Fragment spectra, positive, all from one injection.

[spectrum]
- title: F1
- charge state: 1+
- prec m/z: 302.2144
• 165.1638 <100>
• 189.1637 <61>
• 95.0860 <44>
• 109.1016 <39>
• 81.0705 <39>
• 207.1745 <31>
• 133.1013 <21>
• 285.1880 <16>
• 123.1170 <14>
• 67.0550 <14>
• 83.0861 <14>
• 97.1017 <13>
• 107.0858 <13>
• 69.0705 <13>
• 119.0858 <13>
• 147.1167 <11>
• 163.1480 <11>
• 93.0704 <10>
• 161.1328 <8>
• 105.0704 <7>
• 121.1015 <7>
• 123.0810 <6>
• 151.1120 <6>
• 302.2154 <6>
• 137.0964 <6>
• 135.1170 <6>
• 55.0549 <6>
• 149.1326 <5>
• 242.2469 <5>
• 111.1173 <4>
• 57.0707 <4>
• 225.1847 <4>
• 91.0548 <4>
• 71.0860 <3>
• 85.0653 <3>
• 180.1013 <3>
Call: Tentative composition C16H32NO2S+. Eluted at 263 s.
Peak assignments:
55.0549 = C4H7+
67.0550 = C5H7+
69.0705 = C5H9+
81.0705 = C6H9+
83.0861 = C6H11+
93.0704 = C7H9+
95.0860 = C7H11+
97.1017 = C7H13+
105.0704 = C8H9+ loss of C8H23NO2S
107.0858 = C8H11+ loss of C8H21NO2S
109.1016 = C8H13+ loss of C8H19NO2S
119.0858 = C9H11+ loss of C7H21NO2S
121.1015 = C9H13+ loss of C7H19NO2S
123.0810 = C8H11O+ loss of C8H21NOS
123.1170 = C9H15+ loss of C7H17NO2S
133.1013 = C10H13+ loss of C6H19NO2S
135.1170 = C10H15+ loss of C6H17NO2S
137.0964 = C9H13O+ loss of C7H19NOS
147.1167 = C11H15+ loss of C5H17NO2S
149.1326 = C11H17+ loss of C5H15NO2S
151.1120 = C10H15O+ loss of C6H17NOS
161.1328 = C12H17+ loss of C4H15NO2S
163.1480 = C12H19+ loss of C4H13NO2S
165.1638 = C12H21+ loss of C4H11NO2S
189.1637 = C14H21+ loss of C2H11NO2S
207.1745 = C14H23O+ loss of C2H9NOS
285.1880 = C16H29O2S+ loss of NH3
302.2154 = precursor

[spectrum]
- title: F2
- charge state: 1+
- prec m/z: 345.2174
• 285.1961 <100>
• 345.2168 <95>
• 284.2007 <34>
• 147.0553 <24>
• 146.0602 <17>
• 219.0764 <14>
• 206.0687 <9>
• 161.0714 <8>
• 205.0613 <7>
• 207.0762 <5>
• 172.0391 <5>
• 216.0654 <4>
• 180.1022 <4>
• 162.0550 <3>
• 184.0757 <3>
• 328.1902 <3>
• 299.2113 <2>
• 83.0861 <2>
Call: Ion C20H29N2O3+, likely [M+H]+ of C20H28N2O3; structure open. Eluted at 262 s.
Peak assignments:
146.0602 = C9H8NO+ loss of C11H21NO2
147.0553 = C8H7N2O+ loss of C12H22O2
161.0714 = C9H9N2O+ loss of C11H20O2
172.0391 = C10H6NO2+ loss of C10H23NO
180.1022 = C10H14NO2+ loss of C10H15NO
205.0613 = C10H9N2O3+ loss of C10H20
207.0762 = C10H11N2O3+ loss of C10H18
216.0654 = C12H10NO3+ loss of C8H19N
219.0764 = C11H11N2O3+ loss of C9H18
284.2007 = C19H26NO+ loss of CH3NO2
285.1961 = C18H25N2O+ loss of C2H4O2
345.2168 = precursor

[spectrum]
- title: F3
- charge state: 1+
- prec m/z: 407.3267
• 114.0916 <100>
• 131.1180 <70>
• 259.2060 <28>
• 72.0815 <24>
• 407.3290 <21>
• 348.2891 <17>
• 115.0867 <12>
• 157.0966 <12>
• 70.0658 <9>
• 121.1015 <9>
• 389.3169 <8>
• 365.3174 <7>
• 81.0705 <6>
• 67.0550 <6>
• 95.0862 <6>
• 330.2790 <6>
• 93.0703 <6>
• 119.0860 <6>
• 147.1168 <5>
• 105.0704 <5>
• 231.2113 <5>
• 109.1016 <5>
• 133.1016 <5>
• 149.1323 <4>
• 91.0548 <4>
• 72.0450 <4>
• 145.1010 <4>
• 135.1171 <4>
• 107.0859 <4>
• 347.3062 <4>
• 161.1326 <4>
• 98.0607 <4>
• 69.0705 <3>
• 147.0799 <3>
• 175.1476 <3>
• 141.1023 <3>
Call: Ion C24H43N2O3+, likely [M+H]+ of C24H42N2O3; structure open. Eluted at 268 s.
Peak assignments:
67.0550 = C5H7+
70.0658 = C4H8N+
72.0450 = C3H6NO+
72.0815 = C4H10N+
81.0705 = C6H9+
91.0548 = C7H7+
93.0703 = C7H9+
95.0862 = C7H11+
105.0704 = C8H9+
107.0859 = C8H11+
109.1016 = C8H13+
114.0916 = C6H12NO+
115.0867 = C5H11N2O+
119.0860 = C9H11+
121.1015 = C9H13+
131.1180 = C6H15N2O+
133.1016 = C10H13+
135.1171 = C10H15+
145.1010 = C11H13+
147.1168 = C11H15+
149.1323 = C11H17+
157.0966 = C7H13N2O2+
231.2113 = C17H27+ loss of C7H16N2O3
259.2060 = C18H27O+ loss of C6H16N2O2
330.2790 = C22H36NO+ loss of C2H7NO2
347.3062 = C22H39N2O+ loss of C2H4O2
365.3174 = C22H41N2O2+ loss of C2H2O
389.3169 = C24H41N2O2+ loss of H2O
407.3290 = precursor

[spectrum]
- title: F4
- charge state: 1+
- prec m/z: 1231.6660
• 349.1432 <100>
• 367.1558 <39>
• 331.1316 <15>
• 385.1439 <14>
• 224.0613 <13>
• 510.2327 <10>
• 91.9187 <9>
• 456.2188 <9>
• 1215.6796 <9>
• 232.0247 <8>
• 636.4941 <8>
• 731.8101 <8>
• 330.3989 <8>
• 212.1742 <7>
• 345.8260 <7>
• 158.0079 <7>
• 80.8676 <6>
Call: No annotation. Eluted at 265 s.

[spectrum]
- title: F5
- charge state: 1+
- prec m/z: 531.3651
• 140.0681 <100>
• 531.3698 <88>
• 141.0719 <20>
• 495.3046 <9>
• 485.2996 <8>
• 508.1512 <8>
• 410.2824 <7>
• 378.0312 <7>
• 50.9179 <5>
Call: Unassigned. Eluted at 276 s.

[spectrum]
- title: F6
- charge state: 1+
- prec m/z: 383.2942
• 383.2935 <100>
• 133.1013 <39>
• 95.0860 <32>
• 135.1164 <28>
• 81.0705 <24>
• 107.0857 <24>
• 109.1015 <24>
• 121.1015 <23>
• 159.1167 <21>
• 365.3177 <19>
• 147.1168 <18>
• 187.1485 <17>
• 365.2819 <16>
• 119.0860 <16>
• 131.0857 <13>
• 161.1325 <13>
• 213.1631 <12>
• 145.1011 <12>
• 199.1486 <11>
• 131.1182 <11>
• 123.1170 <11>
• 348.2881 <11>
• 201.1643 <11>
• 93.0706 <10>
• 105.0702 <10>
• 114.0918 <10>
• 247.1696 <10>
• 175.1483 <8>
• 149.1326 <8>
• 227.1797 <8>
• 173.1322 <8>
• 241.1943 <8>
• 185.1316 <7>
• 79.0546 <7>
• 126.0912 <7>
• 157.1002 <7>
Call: Composition C26H39O2+; not identified further. Class: Steroids and steroid derivatives. Eluted at 272 s.
Peak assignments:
79.0546 = C6H7+
81.0705 = C6H9+
93.0706 = C7H9+
95.0860 = C7H11+
105.0702 = C8H9+
107.0857 = C8H11+
109.1015 = C8H13+
119.0860 = C9H11+
121.1015 = C9H13+
123.1170 = C9H15+
131.0857 = C10H11+
133.1013 = C10H13+
135.1164 = C10H15+
145.1011 = C11H13+
147.1168 = C11H15+
149.1326 = C11H17+
159.1167 = C12H15+
161.1325 = C12H17+
173.1322 = C13H17+
175.1483 = C13H19+
187.1485 = C14H19+ loss of C12H20O2
199.1486 = C15H19+ loss of C11H20O2
201.1643 = C15H21+ loss of C11H18O2
227.1797 = C17H23+ loss of C9H16O2
247.1696 = C16H23O2+ loss of C10H16
383.2935 = precursor

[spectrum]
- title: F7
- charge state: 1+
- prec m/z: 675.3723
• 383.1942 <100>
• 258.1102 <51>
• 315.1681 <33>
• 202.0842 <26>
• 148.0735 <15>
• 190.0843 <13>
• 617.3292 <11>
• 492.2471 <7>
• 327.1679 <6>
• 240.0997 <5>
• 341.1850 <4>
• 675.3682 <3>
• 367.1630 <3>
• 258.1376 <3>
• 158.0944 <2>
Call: No annotation. Eluted at 251 s.

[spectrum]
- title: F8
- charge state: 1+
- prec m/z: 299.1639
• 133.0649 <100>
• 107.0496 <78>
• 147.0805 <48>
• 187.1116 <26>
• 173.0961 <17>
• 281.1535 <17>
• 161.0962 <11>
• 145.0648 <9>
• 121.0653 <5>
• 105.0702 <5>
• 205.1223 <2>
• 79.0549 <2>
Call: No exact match. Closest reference: Enterodiol, OCC(Cc1cccc(O)c1)C(CO)Cc1cccc(O)c1 ([M+H-H2O]+ 285.1485), shifted by +14.0157 (+CH2). That gives C19H23O3+. Reads as one more CH2 (methylated form or homolog). Eluted at 261 s.
Peak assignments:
79.0549 = C6H7+
105.0702 = C8H9+ loss of C11H14O3
107.0496 = C7H7O+ loss of C12H16O2
121.0653 = C8H9O+ loss of C11H14O2
133.0649 = C9H9O+ loss of C10H14O2
145.0648 = C10H9O+ loss of C9H14O2
147.0805 = C10H11O+ loss of C9H12O2
161.0962 = C11H13O+ loss of C8H10O2
173.0961 = C12H13O+ loss of C7H10O2
187.1116 = C13H15O+ loss of C6H8O2
281.1535 = C19H21O2+ loss of H2O

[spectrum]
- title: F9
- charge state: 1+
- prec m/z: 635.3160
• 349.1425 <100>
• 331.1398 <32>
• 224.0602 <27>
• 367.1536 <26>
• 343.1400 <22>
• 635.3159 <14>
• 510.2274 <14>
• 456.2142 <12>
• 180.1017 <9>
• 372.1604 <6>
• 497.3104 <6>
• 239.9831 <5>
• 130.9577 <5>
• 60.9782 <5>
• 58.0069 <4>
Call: No annotation. Eluted at 265 s.

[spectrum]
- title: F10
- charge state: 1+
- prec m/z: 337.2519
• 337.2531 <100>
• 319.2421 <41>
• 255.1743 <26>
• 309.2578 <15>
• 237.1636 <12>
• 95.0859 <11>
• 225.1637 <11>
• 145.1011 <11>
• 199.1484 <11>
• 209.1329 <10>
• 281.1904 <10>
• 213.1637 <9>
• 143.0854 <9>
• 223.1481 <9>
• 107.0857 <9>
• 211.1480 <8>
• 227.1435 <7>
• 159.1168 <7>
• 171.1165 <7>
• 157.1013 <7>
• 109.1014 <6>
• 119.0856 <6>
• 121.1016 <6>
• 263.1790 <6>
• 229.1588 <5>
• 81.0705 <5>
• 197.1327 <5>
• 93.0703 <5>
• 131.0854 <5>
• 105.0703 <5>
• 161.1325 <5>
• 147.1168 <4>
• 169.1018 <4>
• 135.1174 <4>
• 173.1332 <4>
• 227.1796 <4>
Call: Composition C24H33O+; not identified further. Eluted at 268 s.
Peak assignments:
81.0705 = C6H9+
93.0703 = C7H9+
95.0859 = C7H11+
105.0703 = C8H9+
107.0857 = C8H11+
109.1014 = C8H13+
119.0856 = C9H11+
121.1016 = C9H13+
131.0854 = C10H11+
135.1174 = C10H15+
143.0854 = C11H11+ loss of C13H22O
145.1011 = C11H13+ loss of C13H20O
147.1168 = C11H15+ loss of C13H18O
157.1013 = C12H13+ loss of C12H20O
159.1168 = C12H15+ loss of C12H18O
161.1325 = C12H17+ loss of C12H16O
169.1018 = C13H13+ loss of C11H20O
171.1165 = C13H15+ loss of C11H18O
173.1332 = C13H17+ loss of C11H16O
197.1327 = C15H17+ loss of C9H16O
199.1484 = C15H19+ loss of C9H14O
209.1329 = C16H17+ loss of C8H16O
211.1480 = C16H19+ loss of C8H14O
213.1637 = C16H21+ loss of C8H12O
223.1481 = C17H19+ loss of C7H14O
225.1637 = C17H21+ loss of C7H12O
227.1435 = C16H19O+ loss of C8H14
227.1796 = C17H23+ loss of C7H10O
229.1588 = C16H21O+ loss of C8H12
237.1636 = C18H21+ loss of C6H12O
255.1743 = C18H23O+ loss of C6H10
263.1790 = C20H23+ loss of C4H10O
281.1904 = C20H25O+ loss of C4H8
309.2578 = C23H33+ loss of CO
319.2421 = C24H31+ loss of H2O
337.2531 = precursor

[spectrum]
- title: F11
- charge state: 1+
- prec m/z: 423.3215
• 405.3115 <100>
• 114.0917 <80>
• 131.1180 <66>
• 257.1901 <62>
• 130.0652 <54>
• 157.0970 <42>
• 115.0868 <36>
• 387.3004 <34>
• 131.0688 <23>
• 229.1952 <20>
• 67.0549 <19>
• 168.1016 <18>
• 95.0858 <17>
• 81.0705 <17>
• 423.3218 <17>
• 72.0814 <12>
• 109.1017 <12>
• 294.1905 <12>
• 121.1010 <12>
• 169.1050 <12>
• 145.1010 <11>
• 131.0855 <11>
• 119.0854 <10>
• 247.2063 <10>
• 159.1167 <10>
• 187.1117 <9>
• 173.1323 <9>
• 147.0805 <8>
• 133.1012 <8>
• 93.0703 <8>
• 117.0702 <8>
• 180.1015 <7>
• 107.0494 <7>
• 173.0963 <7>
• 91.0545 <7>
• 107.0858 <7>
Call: Ion C24H43N2O4+, likely [M+H]+ of C24H42N2O4; structure open. Eluted at 251 s.
Peak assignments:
67.0549 = C5H7+
72.0814 = C4H10N+
81.0705 = C6H9+
91.0545 = C7H7+
93.0703 = C7H9+
95.0858 = C7H11+
107.0494 = C7H7O+
107.0858 = C8H11+
109.1017 = C8H13+
114.0917 = C6H12NO+
115.0868 = C5H11N2O+
117.0702 = C9H9+
119.0854 = C9H11+
121.1010 = C9H13+
130.0652 = C9H8N+
131.0855 = C10H11+
131.1180 = C6H15N2O+
133.1012 = C10H13+
145.1010 = C11H13+
147.0805 = C10H11O+
157.0970 = C7H13N2O2+
159.1167 = C12H15+
168.1016 = C9H14NO2+
173.0963 = C12H13O+
173.1323 = C13H17+
180.1015 = C10H14NO2+
187.1117 = C13H15O+
229.1952 = C17H25+ loss of C7H18N2O4
247.2063 = C17H27O+ loss of C7H16N2O3
387.3004 = C24H39N2O2+ loss of 2 H2O
405.3115 = C24H41N2O3+ loss of H2O
423.3218 = precursor

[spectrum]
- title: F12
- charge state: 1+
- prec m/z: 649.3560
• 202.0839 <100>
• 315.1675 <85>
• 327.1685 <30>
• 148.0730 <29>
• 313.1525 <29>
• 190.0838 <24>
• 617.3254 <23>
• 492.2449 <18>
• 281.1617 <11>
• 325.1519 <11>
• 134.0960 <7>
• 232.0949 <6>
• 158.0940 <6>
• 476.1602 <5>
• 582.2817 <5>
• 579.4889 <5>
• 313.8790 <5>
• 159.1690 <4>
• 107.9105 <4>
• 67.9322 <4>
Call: Unknown. Eluted at 274 s.

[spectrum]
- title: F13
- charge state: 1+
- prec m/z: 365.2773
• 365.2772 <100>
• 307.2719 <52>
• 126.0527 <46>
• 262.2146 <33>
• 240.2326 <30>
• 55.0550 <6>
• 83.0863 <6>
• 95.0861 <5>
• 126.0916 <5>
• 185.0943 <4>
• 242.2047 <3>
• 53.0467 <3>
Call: Lauramidopropyl betaine, CCCCCCCCCCCC(=O)NCCC[N+](C)(C)CC(=O)[O-] or a close isomer (C19H38N2O3, [M+Na]+). Class: Carboxylic acids and derivatives. Eluted at 253 s.
Peak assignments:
55.0550 = C4H7+
83.0863 = C6H11+
95.0861 = C7H11+
126.0527 = C4H9NNaO2+
126.0916 = C7H12NO+
240.2326 = C15H30NO+ loss of C4H8NNaO2
262.2146 = C15H29NNaO+ loss of C4H9NO2
307.2719 = C17H36N2NaO+ loss of C2H2O2
365.2772 = precursor
Structure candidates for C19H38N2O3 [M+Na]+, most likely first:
Lauramidopropyl betaine, CCCCCCCCCCCC(=O)NCCC[N+](C)(C)CC(=O)[O-]: 93%
something else: 7%

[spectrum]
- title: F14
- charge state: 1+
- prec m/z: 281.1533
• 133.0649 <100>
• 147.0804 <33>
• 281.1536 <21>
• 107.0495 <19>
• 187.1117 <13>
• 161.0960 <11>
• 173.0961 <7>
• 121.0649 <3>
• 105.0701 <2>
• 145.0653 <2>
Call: Composition C19H21O2+; not identified further. Possibly an in-source product of F8. Eluted at 260 s.
Peak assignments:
107.0495 = C7H7O+ loss of C12H14O
133.0649 = C9H9O+ loss of C10H12O
147.0804 = C10H11O+ loss of C9H10O
161.0960 = C11H13O+ loss of C8H8O
173.0961 = C12H13O+ loss of C7H8O
187.1117 = C13H15O+ loss of C6H6O
281.1536 = precursor

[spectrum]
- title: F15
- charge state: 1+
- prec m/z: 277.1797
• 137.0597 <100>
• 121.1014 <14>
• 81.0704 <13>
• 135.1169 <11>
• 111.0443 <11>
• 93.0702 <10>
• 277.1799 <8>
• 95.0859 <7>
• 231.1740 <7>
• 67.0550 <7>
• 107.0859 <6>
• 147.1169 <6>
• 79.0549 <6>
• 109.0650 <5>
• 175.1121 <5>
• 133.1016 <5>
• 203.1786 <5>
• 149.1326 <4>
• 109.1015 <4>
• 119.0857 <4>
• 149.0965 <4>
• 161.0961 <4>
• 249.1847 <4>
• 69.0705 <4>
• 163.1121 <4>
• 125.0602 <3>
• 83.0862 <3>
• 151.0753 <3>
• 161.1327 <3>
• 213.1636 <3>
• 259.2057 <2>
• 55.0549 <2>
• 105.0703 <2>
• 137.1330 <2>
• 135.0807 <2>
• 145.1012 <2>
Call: Composition C17H25O3+; not identified further. Eluted at 258 s.
Peak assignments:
67.0550 = C5H7+
79.0549 = C6H7+ loss of C11H18O3
81.0704 = C6H9+ loss of C11H16O3
93.0702 = C7H9+ loss of C10H16O3
95.0859 = C7H11+ loss of C10H14O3
107.0859 = C8H11+ loss of C9H14O3
109.0650 = C7H9O+ loss of C10H16O2
109.1015 = C8H13+ loss of C9H12O3
111.0443 = C6H7O2+ loss of C11H18O
119.0857 = C9H11+ loss of C8H14O3
121.1014 = C9H13+ loss of C8H12O3
133.1016 = C10H13+ loss of C7H12O3
135.1169 = C10H15+ loss of C7H10O3
137.0597 = C8H9O2+ loss of C9H16O
147.1169 = C11H15+ loss of C6H10O3
149.0965 = C10H13O+ loss of C7H12O2
149.1326 = C11H17+ loss of C6H8O3
161.0961 = C11H13O+ loss of C6H12O2
175.1121 = C12H15O+ loss of C5H10O2
231.1740 = C16H23O+ loss of CH2O2
249.1847 = C16H25O2+ loss of CO
277.1799 = precursor

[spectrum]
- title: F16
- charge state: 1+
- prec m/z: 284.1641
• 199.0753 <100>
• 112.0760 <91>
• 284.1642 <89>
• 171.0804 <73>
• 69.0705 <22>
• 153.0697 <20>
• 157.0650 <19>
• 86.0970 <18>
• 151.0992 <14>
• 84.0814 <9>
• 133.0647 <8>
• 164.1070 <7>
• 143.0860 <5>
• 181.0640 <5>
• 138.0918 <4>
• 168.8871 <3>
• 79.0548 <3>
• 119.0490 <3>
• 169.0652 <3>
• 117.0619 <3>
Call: Ion C18H22NO2+, likely [M+H]+ of C18H21NO2; structure open. Eluted at 261 s.
Peak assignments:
69.0705 = C5H9+
84.0814 = C5H10N+
86.0970 = C5H12N+ loss of C13H10O2
112.0760 = C6H10NO+ loss of C12H12O
133.0647 = C9H9O+ loss of C9H13NO
138.0918 = C8H12NO+ loss of C10H10O
143.0860 = C11H11+ loss of C7H11NO2
151.0992 = C9H13NO+•
153.0697 = C12H9+ loss of C6H13NO2
157.0650 = C11H9O+ loss of C7H13NO
164.1070 = C10H14NO+ loss of C8H8O
171.0804 = C12H11O+ loss of C6H11NO
199.0753 = C13H11O2+ loss of C5H11N
284.1642 = precursor
Structure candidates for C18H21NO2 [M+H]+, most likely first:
O=C(C=CC=CC=Cc1ccc(O)cc1)N1CCCCC1 (in silico): 14%
something else: 86%

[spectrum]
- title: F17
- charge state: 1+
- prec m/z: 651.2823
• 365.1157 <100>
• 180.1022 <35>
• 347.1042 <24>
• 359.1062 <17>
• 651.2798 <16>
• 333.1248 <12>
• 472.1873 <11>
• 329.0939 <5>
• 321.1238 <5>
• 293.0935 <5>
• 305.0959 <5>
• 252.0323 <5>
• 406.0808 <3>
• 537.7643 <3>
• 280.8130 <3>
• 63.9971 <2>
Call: Unassigned. Eluted at 265 s.

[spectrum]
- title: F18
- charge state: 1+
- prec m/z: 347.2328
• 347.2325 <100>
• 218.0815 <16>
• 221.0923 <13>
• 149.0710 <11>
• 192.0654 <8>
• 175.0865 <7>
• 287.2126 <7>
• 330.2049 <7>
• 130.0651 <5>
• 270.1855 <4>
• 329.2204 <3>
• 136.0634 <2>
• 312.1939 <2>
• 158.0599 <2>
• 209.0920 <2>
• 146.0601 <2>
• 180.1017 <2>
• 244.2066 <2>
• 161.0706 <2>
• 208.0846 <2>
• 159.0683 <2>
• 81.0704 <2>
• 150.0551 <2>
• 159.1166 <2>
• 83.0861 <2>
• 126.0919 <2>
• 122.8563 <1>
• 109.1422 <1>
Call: Ion C20H31N2O3+, likely [M+H]+ of C20H30N2O3; structure open. Eluted at 257 s.
Peak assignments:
81.0704 = C6H9+
83.0861 = C6H11+
126.0919 = C7H12NO+
130.0651 = C9H8N+
136.0634 = C7H8N2O+•
146.0601 = C9H8NO+
149.0710 = C8H9N2O+ loss of C12H22O2
150.0551 = C8H8NO2+ loss of C12H23NO
158.0599 = C10H8NO+ loss of C10H23NO2
159.0683 = C10H9NO+•
159.1166 = C12H15+ loss of C8H16N2O3
161.0706 = C9H9N2O+ loss of C11H22O2
175.0865 = C10H11N2O+ loss of C10H20O2
180.1017 = C10H14NO2+ loss of C10H17NO
192.0654 = C10H10NO3+ loss of C10H21N
208.0846 = C10H12N2O3+•
209.0920 = C10H13N2O3+ loss of C10H18
218.0815 = C12H12NO3+ loss of C8H19N
221.0923 = C11H13N2O3+ loss of C9H18
244.2066 = C17H26N+ loss of C3H5NO3
270.1855 = C18H24NO+ loss of C2H7NO2
287.2126 = C18H27N2O+ loss of C2H4O2
347.2325 = precursor

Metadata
Species: Homo sapiens
Mass spectrometer: Q Exactive
Time: visit T3
Treatment: anti-inflammatory diet
Extract: methanol-water (1:1)
Clinical group: rheumatoid arthritis
Material: feces
Method: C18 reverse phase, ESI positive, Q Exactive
Dataset: Pilot Anti-inflammatory Diet in Rheumatoid Arthritis Patients with Active Disease
Accession: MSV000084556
